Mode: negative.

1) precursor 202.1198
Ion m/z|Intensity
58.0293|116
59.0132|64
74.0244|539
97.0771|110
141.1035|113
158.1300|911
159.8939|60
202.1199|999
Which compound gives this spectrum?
Ion C8H16N3O3-, likely [M-H]- of C8H17N3O3; structure open. Class: Carboxylic acids and derivatives. It comes off at 20.8 min.
Chance of each structure for C8H17N3O3 [M-H]-: lysylglycine, NCCCCC(N)C(=O)NCC(=O)O (0.43); something else (0.57)
Peak assignments: 202.1199 = C8H16N3O3- (precursor); 158.1300 = C7H16N3O- (loss of CO2); 141.1035 = C7H13N2O- (loss of CH3NO2); 97.0771 = C5H9N2- (loss of C3H7NO3); 74.0244 = C2H4NO2- (loss of C6H12N2O); 59.0132 = C2H3O2- (loss of C6H13N3O); 58.0293 = C2H4NO- (loss of C6H12N2O2)

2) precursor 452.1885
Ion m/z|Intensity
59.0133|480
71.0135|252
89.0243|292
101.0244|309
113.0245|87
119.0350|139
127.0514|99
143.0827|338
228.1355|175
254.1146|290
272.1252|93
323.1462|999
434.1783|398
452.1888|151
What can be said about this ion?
Ion C17H30N3O11-, likely [M-H]- of C17H31N3O11; structure open. It comes off at 21.0 min.
Peak assignments: 452.1888 = C17H30N3O11- (precursor); 434.1783 = C17H28N3O10- (loss of H2O); 323.1462 = C12H23N2O8- (loss of C5H7NO3); 272.1252 = C11H18N3O5- (loss of C6H12O6); 254.1146 = C11H16N3O4- (loss of C6H14O7); 228.1355 = C10H18N3O3-; 143.0827 = C6H11N2O2-; 127.0514 = C5H7N2O2-; 119.0350 = C4H7O4-; 113.0245 = C5H5O3-; 101.0244 = C4H5O3-; 89.0243 = C3H5O3-; 71.0135 = C3H3O2-; 59.0133 = C2H3O2-

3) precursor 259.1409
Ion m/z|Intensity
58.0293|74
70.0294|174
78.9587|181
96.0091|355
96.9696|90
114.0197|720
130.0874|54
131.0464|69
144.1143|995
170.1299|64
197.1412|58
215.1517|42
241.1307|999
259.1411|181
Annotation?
Ion formula C10H19N4O4-; adduct and structure open. Class: Carboxylic acids and derivatives. It comes off at 21.0 min.
Peak assignments: 259.1411 = C10H19N4O4- (precursor); 241.1307 = C10H17N4O3- (loss of H2O); 215.1517 = C9H19N4O2- (loss of CO2); 197.1412 = C9H17N4O- (loss of CH2O3); 170.1299 = C8H16N3O- (loss of C2H3NO3); 144.1143 = C6H14N3O- (loss of C4H5NO3); 131.0464 = C4H7N2O3- (loss of C6H12N2O); 130.0874 = C6H12NO2- (loss of C4H7N3O2); 114.0197 = C4H4NO3- (loss of C6H15N3O); 96.0091 = C4H2NO2- (loss of C6H17N3O2); 70.0294 = C3H4NO- (loss of C7H15N3O3); 58.0293 = C2H4NO-

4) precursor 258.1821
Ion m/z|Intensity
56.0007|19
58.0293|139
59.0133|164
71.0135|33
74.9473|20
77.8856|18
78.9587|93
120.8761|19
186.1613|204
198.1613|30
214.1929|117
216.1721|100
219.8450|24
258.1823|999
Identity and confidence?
Ion formula C12H24N3O3-; adduct and structure open. Class: Carboxylic acids and derivatives. It comes off at 22.1 min.
Peak assignments: 258.1823 = C12H24N3O3- (precursor); 216.1721 = C10H22N3O2- (loss of C2H2O); 214.1929 = C11H24N3O- (loss of CO2); 198.1613 = C10H20N3O- (loss of C2H4O2); 186.1613 = C9H20N3O- (loss of C3H4O2); 71.0135 = C3H3O2- (loss of C9H21N3O); 59.0133 = C2H3O2- (loss of C10H21N3O); 58.0293 = C2H4NO-

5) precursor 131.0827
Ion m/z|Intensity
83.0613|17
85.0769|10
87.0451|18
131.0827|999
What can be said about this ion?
Ion formula C5H11N2O2-; adduct and structure open. Class: Carboxylic acids and derivatives. It comes off at 22.6 min.
Peak assignments: 131.0827 = C5H11N2O2- (precursor); 87.0451 = C4H7O2- (loss of CH4N2); 85.0769 = C4H9N2- (loss of CH2O2); 83.0613 = C4H7N2- (loss of CH4O2)

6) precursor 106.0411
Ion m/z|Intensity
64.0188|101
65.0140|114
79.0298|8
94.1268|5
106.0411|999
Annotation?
Ion C5H4N3-, likely [M-H]- of C5H5N3; structure open. It comes off at 22.7 min.
Chance of each structure for C5H5N3 [M-H]-: 2-(1-aminoethylidene)propanedinitrile, CC(N)=C(C#N)C#N (0.06); CC(CC#N)=NC#N (in silico) (0.05); something else (0.89)
Peak assignments: 106.0411 = C5H4N3- (precursor); 79.0298 = C4H3N2- (loss of HCN); 65.0140 = C3HN2- (loss of C2H3N); 64.0188 = C4H2N- (loss of CH2N2)

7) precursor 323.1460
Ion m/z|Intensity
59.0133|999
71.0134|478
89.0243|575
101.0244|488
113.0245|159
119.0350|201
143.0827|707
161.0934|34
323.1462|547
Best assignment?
Ion formula C12H23N2O8-; adduct and structure open. It comes off at 22.8 min.
Peak assignments: 323.1462 = C12H23N2O8- (precursor); 143.0827 = C6H11N2O2- (loss of C6H12O6); 119.0350 = C4H7O4-; 113.0245 = C5H5O3-; 101.0244 = C4H5O3-; 89.0243 = C3H5O3-; 71.0134 = C3H3O2-; 59.0133 = C2H3O2-

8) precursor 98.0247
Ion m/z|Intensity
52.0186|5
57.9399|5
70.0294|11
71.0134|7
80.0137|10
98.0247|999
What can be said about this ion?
Ion formula C4H4NO2-; adduct and structure open. It comes off at 23.5 min.
Peak assignments: 98.0247 = C4H4NO2- (precursor); 80.0137 = C4H2NO- (loss of H2O); 71.0134 = C3H3O2- (loss of HCN); 70.0294 = C3H4NO- (loss of CO); 52.0186 = C3H2N- (loss of CH2O2)

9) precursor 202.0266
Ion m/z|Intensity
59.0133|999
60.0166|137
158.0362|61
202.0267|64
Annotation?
No annotation. It comes off at 28.1 min.

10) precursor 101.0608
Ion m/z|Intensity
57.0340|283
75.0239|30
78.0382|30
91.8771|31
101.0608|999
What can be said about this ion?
Ion C5H9O2-, likely [M-H]- of C5H10O2; structure open. It comes off at 38.6 min.
Chance of each structure for C5H10O2 [M-H]-: isovalerate, CC(C)CC(=O)O (0.37); 2-methylbutanoate, CCC(C)C(=O)O (0.10); 2-(hydroxymethyl)-2-methylcyclopropan-1-ol, CC1(CO)CC1O (0.04); something else (0.49)
Peak assignments: 101.0608 = C5H9O2- (precursor); 57.0340 = C3H5O- (loss of C2H4O)

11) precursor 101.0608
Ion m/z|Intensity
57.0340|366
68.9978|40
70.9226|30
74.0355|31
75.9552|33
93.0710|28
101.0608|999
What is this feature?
Ion C5H9O2-, likely [M-H]- of C5H10O2; structure open. It comes off at 40.3 min.
Chance of each structure for C5H10O2 [M-H]-: isovalerate, CC(C)CC(=O)O (0.42); 2-methylbutanoate, CCC(C)C(=O)O (0.09); something else (0.49)
Peak assignments: 101.0608 = C5H9O2- (precursor); 57.0340 = C3H5O- (loss of C2H4O)

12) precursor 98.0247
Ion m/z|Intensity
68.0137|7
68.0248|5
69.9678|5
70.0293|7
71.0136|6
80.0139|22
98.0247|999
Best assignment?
Ion formula C4H4NO2-; adduct and structure open. It comes off at 42.0 min.
Peak assignments: 98.0247 = C4H4NO2- (precursor); 80.0139 = C4H2NO- (loss of H2O); 71.0136 = C3H3O2- (loss of HCN); 70.0293 = C3H4NO- (loss of CO); 68.0137 = C3H2NO- (loss of CH2O)

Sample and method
Organism: Mus musculus
Mass spectrometer: Thermo Exactive Plus Orbitrap
Preparation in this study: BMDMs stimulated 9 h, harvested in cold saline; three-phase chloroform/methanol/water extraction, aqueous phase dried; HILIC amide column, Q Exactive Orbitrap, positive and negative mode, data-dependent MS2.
Sample metadata: treatment: cystine starvation plus LPS; genotype: wild type; method: HILIC, negative mode; time: 9 h; material: bone marrow-derived macrophages
Dataset: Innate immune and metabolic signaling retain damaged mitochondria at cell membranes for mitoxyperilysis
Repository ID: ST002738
